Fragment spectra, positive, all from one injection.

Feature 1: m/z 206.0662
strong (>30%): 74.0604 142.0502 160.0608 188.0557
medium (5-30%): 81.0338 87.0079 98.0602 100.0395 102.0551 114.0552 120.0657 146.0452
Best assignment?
Ion C7H12NO6+, likely [M+H]+ of C7H11NO6; structure open. Class: Carboxylic acids and derivatives. RT 4.4 min.
Possible structures for C7H11NO6 [M+H]+ (probability): CC(O)C(NC(=O)CC(=O)O)C(=O)O (in silico), p=0.19 | 2-amino-4-(2-carboxyacetyl)oxybutanoic acid, NC(CCOC(=O)CC(=O)O)C(=O)O, p=0.06 | something else, p=0.75

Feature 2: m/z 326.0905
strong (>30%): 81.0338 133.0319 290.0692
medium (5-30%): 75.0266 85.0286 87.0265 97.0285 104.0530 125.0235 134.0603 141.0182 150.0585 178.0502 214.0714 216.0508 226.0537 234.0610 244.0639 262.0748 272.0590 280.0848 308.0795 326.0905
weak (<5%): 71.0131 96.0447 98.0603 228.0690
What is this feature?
Ion C11H20NO8S+, likely [M+H]+ of C11H19NO8S; structure open. Class: Carboxylic acids and derivatives. RT 4.2 min.
Possible structures for C11H19NO8S [M+H]+ (probability): CSCCC(NC(=O)C1OC(O)C(O)C(O)C1O)C(=O)O (in silico), p=0.17 | something else, p=0.83

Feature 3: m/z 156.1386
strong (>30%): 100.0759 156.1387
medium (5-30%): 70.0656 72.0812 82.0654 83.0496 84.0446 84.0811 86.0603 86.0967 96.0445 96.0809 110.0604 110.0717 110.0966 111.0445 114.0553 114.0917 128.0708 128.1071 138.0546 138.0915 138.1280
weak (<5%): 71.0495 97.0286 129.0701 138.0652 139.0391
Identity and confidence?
The ion is C9H18NO+. RT 4.5 min.

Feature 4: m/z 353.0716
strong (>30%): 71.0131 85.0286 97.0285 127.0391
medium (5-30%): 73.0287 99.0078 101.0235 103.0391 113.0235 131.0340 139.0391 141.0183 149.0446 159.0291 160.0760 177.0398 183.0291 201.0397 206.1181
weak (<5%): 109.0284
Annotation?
The ion is C12H17O12+. RT 4.2 min.

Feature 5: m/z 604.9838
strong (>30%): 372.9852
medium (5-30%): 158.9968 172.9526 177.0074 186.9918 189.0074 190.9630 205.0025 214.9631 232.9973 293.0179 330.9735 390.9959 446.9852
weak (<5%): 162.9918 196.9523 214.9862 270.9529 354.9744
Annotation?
No annotation. RT 4.0 min.

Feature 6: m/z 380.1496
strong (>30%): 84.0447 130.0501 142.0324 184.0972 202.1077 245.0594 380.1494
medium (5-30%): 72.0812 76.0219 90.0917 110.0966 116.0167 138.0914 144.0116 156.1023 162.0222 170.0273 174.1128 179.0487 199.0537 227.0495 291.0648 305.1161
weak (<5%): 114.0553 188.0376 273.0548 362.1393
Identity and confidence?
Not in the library, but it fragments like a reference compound (CC(CO)NC(CCC(=O)NC(CS)C(=O)NCC(=O)O)C(=O)O) offset by +14.0157 = +CH2. So [M+H]+ of C14H25N3O7S. Likely change: one more CH2 (methylated form or homolog). RT 4.4 min.

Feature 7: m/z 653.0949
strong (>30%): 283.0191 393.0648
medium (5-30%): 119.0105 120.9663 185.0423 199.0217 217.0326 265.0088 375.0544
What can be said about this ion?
No annotation. RT 4.4 min.

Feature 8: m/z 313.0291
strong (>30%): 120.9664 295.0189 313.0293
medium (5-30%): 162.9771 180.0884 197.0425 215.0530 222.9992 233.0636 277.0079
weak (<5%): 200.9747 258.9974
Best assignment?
Ion C7H15NaO10P+, likely [M+Na]+ of C7H15O10P; structure open. Class: Organooxygen compounds. RT 4.4 min.
Possible structures for C7H15O10P [M+Na]+ (probability): Sedoheptulose 7-phosphate, O=C(CO)C(O)C(O)C(O)C(O)COP(=O)(O)O, p=0.35 | O=P(O)(O)OCC1OC(O)(CO)C(O)C(O)C1O, p=0.10 | O=P(O)(O)OC1C(O)OC(C(O)CO)C(O)C1O, p=0.04 | something else, p=0.51

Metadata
Source: Solanum lycopersicum
Mass spectrometer: Q Exactive
Method: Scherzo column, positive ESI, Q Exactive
Material: Locular Tissue
Extract: methanol-water (1:1)
Study: Tomato Endophyte Positive Mode
